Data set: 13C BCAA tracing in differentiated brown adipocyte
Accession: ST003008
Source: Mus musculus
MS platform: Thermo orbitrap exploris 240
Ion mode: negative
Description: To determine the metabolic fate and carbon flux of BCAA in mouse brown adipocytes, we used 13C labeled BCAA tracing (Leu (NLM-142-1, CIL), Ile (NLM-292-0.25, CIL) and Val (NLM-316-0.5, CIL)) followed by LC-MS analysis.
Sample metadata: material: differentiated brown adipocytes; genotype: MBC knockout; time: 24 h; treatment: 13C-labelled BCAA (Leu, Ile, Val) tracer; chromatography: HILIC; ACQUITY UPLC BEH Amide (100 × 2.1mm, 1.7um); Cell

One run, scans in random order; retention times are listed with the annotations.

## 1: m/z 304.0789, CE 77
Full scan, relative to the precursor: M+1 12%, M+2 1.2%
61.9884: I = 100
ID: The ion is best explained as C10H14N3O8-. RT 2.0 min.

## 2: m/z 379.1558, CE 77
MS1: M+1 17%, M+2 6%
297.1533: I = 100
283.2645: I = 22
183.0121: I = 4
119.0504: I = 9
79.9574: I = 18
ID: Likely formula C17H28O3S ([M-H+HCOONa]-, ion C18H28NaO5S-). Class: Benzene and substituted derivatives. This ion alone may not settle the call. RT 0.6 min.
Annotated peaks: 119.0504 C8H7O-; 183.0121 C8H7O3S-; 297.1533 C16H25O3S- loss of C2H3NaO2

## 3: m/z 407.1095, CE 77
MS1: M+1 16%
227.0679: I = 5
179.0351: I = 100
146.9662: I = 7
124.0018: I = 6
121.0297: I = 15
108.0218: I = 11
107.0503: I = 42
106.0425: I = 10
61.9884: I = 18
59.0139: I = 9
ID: The ion is best explained as C18H19N2O9-. RT 2.3 min.
Annotated peaks: 59.0139 C2H3O2-; 106.0425 C7H6O-•; 107.0503 C7H7O-; 108.0218 C6H4O2-•; 121.0297 C7H5O2-; 179.0351 C9H7O4-; 227.0679 C9H11N2O5-

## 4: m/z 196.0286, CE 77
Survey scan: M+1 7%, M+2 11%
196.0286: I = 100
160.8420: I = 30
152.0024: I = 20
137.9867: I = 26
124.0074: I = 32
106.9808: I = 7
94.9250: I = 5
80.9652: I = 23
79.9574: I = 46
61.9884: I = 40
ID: Composition C5H10NO5S-; not identified further. RT 3.7 min.
Annotated peaks: 80.9652 HO3S-; 106.9808 C2H3O3S- loss of C3H7NO2; 124.0074 C2H6NO3S- loss of C3H4O2; 137.9867 C2H4NO4S- loss of C3H6O; 152.0024 C3H6NO4S- loss of C2H4O; 196.0286 C5H10NO5S- (precursor)

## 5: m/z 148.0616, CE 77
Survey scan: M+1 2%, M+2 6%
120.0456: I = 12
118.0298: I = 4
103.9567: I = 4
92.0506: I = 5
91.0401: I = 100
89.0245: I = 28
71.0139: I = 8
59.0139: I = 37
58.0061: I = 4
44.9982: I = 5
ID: Likely formula C5H11NO4 ([M-H]-, ion C5H10NO4-). RT 2.1 min.
Annotated peaks: 44.9982 CHO2-; 59.0139 C2H3O2- loss of C3H7NO2; 71.0139 C3H3O2- loss of C2H7NO2; 89.0245 C3H5O3- loss of C2H5NO; 91.0401 C3H7O3- loss of C2H3NO
Structure candidates for C5H11NO4 [M-H]-, most likely first: 0.17 N-(2,3-dihydroxypropoxymethyl)formamide, O=CNCOCC(O)CO; 0.06 2,3-dihydroxypropyl N-methylcarbamate, CNC(=O)OCC(O)CO; 0.06 1,3-dihydroxypropan-2-yl N-methylcarbamate, CNC(=O)OC(CO)CO; 0.71 not listed

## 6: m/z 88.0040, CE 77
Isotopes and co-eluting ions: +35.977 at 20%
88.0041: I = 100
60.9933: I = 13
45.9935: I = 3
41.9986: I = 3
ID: Composition C2H2NO3-; not identified further. Class: Carboxylic acids and derivatives. RT 1.1 min.
Annotated peaks: 41.9986 CNO- loss of CH2O2; 60.9933 CHO3- loss of HCN; 88.0041 C2H2NO3- (precursor)

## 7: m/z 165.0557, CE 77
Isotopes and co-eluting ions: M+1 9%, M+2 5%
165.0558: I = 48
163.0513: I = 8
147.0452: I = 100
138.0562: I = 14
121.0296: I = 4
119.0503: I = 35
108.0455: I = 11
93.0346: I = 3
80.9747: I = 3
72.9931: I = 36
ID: Composition C9H9O3-; not identified further. RT 2.2 min.
Annotated peaks: 72.9931 C2HO3- loss of C7H8; 119.0503 C8H7O- loss of CH2O2; 121.0296 C7H5O2- loss of C2H4O; 147.0452 C9H7O2- loss of H2O

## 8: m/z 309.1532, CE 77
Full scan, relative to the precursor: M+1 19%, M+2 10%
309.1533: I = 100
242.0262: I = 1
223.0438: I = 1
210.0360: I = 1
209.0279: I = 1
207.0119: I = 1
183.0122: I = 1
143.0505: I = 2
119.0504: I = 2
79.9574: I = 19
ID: Best formula C17H26O3S as [M-H]-; not identified further. RT 0.6 min.
Annotated peaks: 119.0504 C8H7O-; 143.0505 C10H7O-; 183.0122 C8H7O3S-; 209.0279 C10H9O3S-; 223.0438 C11H11O3S- loss of C6H14; 309.1533 C17H25O3S- (precursor)

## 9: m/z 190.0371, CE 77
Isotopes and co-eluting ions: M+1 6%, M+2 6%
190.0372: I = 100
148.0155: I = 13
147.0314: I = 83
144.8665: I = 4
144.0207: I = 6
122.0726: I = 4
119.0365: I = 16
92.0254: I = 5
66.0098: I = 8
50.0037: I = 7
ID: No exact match. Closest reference: Pterin, N=c1nc(O)c2nccnc2[nH]1 ([M-H]- 162.0421), shifted by +27.9949 (+CO). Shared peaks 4, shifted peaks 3. Ion C7H4N5O2-, neutral C7H5N5O2. The link is tentative. RT 3.7 min.
Annotated peaks: 50.0037 C3N-; 92.0254 C4H2N3- loss of C3H2N2O2; 119.0365 C5H3N4- loss of C2HNO2; 190.0372 C7H4N5O2- (precursor)

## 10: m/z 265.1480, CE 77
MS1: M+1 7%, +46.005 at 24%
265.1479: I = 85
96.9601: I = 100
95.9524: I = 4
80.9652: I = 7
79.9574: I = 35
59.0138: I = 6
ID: [M-H]- of C12H26O4S: Dodecyl sulfate, CCCCCCCCCCCCOS(=O)(=O)O, or an isomer much like it. RT 0.6 min.
Annotated peaks: 59.0138 C2H3O2-; 80.9652 HO3S-; 96.9601 HO4S-; 265.1479 C12H25O4S- (precursor)
Structure candidates for C12H26O4S [M-H]-, most likely first: 0.91 Dodecyl sulfate, CCCCCCCCCCCCOS(=O)(=O)O; 0.09 not listed

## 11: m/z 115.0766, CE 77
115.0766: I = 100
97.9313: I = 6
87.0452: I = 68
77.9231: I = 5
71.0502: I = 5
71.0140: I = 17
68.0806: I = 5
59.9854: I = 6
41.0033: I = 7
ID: Likely formula C6H12O2 ([M-H]-, ion C6H11O2-). RT 1.5 min.
Annotated peaks: 41.0033 C2HO- loss of C4H10O; 71.0140 C3H3O2- loss of C3H8; 71.0502 C4H7O- loss of C2H4O; 87.0452 C4H7O2- loss of C2H4; 115.0766 C6H11O2- (precursor)
Structure candidates for C6H12O2 [M-H]-, most likely first: 0.20 2,2-dimethylbutyric acid, CCC(C)(C)C(=O)O; 0.13 hexanoate, CCCCCC(=O)O; 0.08 2-ethylbutyric acid, CCC(CC)C(=O)O; 0.04 2-Methylvaleric Acid, CCCC(C)C(=O)O; 0.04 4-Methylvaleric acid, CC(C)CCC(=O)O; 0.51 not listed

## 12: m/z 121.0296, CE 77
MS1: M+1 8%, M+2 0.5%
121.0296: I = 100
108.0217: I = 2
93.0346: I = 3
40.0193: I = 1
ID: Likely formula C7H6O2 ([M-H]-, ion C7H5O2-). RT 2.2 min.
Annotated peaks: 93.0346 C6H5O- loss of CO; 108.0217 C6H4O2-•; 121.0296 C7H5O2- (precursor)
Structure candidates for C7H6O2 [M-H]-, most likely first: 0.30 2-Hydroxybenzaldehyde, O=Cc1ccccc1O; 0.06 3-Hydroxybenzaldehyde, O=Cc1cccc(O)c1; 0.64 not listed

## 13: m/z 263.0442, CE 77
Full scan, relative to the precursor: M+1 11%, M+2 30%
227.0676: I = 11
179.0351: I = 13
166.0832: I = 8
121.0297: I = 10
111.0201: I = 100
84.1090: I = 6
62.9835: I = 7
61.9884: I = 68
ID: Composition C9H12ClN2O5-; not identified further. RT 2.4 min.
Annotated peaks: 111.0201 C4H3N2O2-; 121.0297 C7H5O2-; 179.0351 C9H7O4- loss of H5ClN2O; 227.0676 C9H11N2O5- loss of HCl

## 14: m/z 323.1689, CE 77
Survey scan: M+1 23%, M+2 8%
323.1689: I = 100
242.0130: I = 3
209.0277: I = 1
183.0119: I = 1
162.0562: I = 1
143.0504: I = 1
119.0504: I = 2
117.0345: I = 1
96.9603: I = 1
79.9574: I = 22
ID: Likely formula C18H28O3S ([M-H]-, ion C18H27O3S-). RT 0.6 min.
Annotated peaks: 117.0345 C8H5O-; 119.0504 C8H7O-; 143.0504 C10H7O-; 183.0119 C8H7O3S-; 209.0277 C10H9O3S-; 323.1689 C18H27O3S- (precursor)

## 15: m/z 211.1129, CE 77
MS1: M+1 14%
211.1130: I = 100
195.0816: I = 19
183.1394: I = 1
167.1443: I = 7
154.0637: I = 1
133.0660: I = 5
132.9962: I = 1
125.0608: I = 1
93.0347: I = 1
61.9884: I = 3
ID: Composition C15H15O-; not identified further. RT 0.7 min.
Annotated peaks: 93.0347 C6H5O-; 133.0660 C9H9O- loss of C6H6; 195.0816 C14H11O- loss of CH4; 211.1130 C15H15O- (precursor)

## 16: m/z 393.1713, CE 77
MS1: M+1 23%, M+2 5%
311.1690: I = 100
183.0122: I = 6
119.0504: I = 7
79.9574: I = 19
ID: Likely formula C18H30O3S ([M-H+HCOONa]-, ion C19H30NaO5S-). Class: Benzene and substituted derivatives. This ion alone may not settle the call. RT 0.6 min.
Annotated peaks: 119.0504 C8H7O-; 183.0122 C8H7O3S-; 311.1690 C17H27O3S- loss of C2H3NaO2

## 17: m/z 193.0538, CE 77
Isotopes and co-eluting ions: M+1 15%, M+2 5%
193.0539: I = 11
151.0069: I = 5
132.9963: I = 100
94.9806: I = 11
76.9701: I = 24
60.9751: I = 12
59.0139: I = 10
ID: Level 4: C7H14O4S | [M-H]-. RT 2.1 min.
Annotated peaks: 59.0139 C2H3O2-; 60.9751 CHOS-; 76.9701 CHO2S-; 94.9806 CH3O3S- loss of C6H10O; 132.9963 C4H5O3S- loss of C3H8O; 151.0069 C4H7O4S- loss of C3H6; 193.0539 C7H13O4S- (precursor)

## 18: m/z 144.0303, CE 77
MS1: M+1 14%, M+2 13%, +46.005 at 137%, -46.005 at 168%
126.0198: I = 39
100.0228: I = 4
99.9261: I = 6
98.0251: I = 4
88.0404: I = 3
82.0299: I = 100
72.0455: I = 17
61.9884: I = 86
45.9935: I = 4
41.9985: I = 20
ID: Composition C5H6NO4-; not identified further. RT 4.8 min.
Annotated peaks: 41.9985 CNO-; 72.0455 C3H6NO- loss of C2O3; 82.0299 C4H4NO- loss of CH2O3; 98.0251 C4H4NO2- loss of CH2O2; 126.0198 C5H4NO3- loss of H2O

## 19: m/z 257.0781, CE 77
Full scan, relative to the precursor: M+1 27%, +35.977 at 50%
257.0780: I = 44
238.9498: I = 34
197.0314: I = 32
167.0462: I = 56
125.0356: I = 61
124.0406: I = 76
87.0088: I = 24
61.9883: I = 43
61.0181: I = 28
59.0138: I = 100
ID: Composition C10H13N2O6-; not identified further. RT 3.0 min.
Annotated peaks: 59.0138 C2H3O2-; 87.0088 C3H3O3-; 124.0406 C6H6NO2-; 125.0356 C5H5N2O2-; 167.0462 C7H7N2O3- loss of C3H6O3; 257.0780 C10H13N2O6- (precursor)

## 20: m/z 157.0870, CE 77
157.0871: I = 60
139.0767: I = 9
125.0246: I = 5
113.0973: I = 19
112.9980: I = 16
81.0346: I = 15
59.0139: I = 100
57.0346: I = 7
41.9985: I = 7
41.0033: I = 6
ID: Likely formula C8H14O3 ([M-H]-, ion C8H13O3-). RT 2.0 min.
Annotated peaks: 41.0033 C2HO-; 57.0346 C3H5O-; 59.0139 C2H3O2- loss of C6H10O; 81.0346 C5H5O- loss of C3H8O2; 113.0973 C7H13O- loss of CO2; 139.0767 C8H11O2- loss of H2O; 157.0871 C8H13O3- (precursor)

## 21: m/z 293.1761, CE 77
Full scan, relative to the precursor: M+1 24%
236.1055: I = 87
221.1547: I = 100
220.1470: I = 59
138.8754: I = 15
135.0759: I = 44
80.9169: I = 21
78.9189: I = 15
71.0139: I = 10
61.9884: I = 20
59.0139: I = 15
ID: Composition C17H25O4-; not identified further. RT 1.2 min.
Annotated peaks: 59.0139 C2H3O2-; 71.0139 C3H3O2-; 220.1470 C14H20O2-•; 221.1547 C14H21O2- loss of C3H4O2; 236.1055 C13H16O4-•

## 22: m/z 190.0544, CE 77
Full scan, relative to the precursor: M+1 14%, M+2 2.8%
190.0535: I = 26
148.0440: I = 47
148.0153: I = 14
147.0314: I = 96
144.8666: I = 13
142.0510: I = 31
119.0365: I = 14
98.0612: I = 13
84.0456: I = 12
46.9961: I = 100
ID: Composition C7H12NO3S-; not identified further. RT 4.0 min.
Annotated peaks: 46.9961 CH3S-; 84.0456 C4H6NO-; 98.0612 C5H8NO- loss of C2H4O2S; 142.0510 C6H8NO3- loss of CH4S; 148.0440 C5H10NO2S- loss of C2H2O; 190.0535 C7H12NO3S- (precursor)

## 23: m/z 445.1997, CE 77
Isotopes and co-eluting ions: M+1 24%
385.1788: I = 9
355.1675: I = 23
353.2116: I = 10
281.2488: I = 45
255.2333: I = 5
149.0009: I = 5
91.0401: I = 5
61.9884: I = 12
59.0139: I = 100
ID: Precursor ion composition C21H34O8P-; no structure assigned. RT 0.7 min.
Annotated peaks: 59.0139 C2H3O2-; 91.0401 C3H7O3-; 149.0009 C4H6O4P-; 255.2333 C16H31O2-; 281.2488 C18H33O2-; 355.1675 C18H28O5P- loss of C3H6O3; 385.1788 C19H30O6P- loss of C2H4O2

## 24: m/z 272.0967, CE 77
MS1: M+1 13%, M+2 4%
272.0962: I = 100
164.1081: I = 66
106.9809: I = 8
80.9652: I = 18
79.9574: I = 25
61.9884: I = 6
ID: Likely formula C12H19NO4S ([M-H]-, ion C12H18NO4S-). RT 0.7 min.
Annotated peaks: 80.9652 HO3S-; 106.9809 C2H3O3S-; 164.1081 C10H14NO-; 272.0962 C12H18NO4S- (precursor)

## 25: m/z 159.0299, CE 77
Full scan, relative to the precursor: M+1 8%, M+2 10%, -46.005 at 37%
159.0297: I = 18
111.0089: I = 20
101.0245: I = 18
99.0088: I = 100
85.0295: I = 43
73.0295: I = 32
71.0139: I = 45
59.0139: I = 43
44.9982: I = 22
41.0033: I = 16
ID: Composition C6H7O5-; not identified further. RT 3.1 min.
Annotated peaks: 41.0033 C2HO-; 44.9982 CHO2-; 59.0139 C2H3O2-; 71.0139 C3H3O2- loss of C3H4O3; 73.0295 C3H5O2- loss of C3H2O3; 85.0295 C4H5O2- loss of C2H2O3; 99.0088 C4H3O3- loss of C2H4O2; 101.0245 C4H5O3- loss of C2H2O2; 111.0089 C5H3O3- loss of CH4O2; 159.0297 C6H7O5- (precursor)

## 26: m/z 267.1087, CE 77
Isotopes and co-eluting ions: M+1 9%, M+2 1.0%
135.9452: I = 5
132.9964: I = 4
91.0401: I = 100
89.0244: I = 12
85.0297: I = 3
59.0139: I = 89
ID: Ion formula probably C10H19O8-. RT 2.0 min.
Annotated peaks: 59.0139 C2H3O2-; 89.0244 C3H5O3-; 91.0401 C3H7O3-

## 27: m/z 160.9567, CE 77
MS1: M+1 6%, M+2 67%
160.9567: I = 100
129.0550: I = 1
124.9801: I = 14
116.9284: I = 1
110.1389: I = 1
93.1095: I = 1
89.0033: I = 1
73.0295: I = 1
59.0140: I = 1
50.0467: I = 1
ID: Likely formula C6H4Cl2O ([M-H]-, ion C6H3Cl2O-). RT 0.7 min.
Structure candidates for C6H4Cl2O [M-H]-, most likely first: 0.36 2,5-Dichlorophenol, Oc1cc(Cl)ccc1Cl; 0.12 2,4-Dichlorophenol, Oc1ccc(Cl)cc1Cl; 0.04 3,4-Dichlorophenol, Oc1ccc(Cl)c(Cl)c1; 0.48 not listed

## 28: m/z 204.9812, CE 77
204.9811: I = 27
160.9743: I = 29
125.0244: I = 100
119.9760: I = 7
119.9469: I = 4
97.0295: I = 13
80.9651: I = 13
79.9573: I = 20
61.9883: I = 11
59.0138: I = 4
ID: Composition C6H5O6S-; not identified further. RT 0.8 min.
Annotated peaks: 59.0138 C2H3O2-; 80.9651 HO3S-; 97.0295 C5H5O2-; 125.0244 C6H5O3- loss of SO3; 204.9811 C6H5O6S- (precursor)

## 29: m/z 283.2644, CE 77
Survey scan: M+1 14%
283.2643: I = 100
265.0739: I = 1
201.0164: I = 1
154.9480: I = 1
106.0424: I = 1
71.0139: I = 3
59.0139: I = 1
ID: Likely formula C18H36O2 ([M-H]-, ion C18H35O2-). RT 2.0 min.
Annotated peaks: 59.0139 C2H3O2-; 71.0139 C3H3O2-; 283.2643 C18H35O2- (precursor)
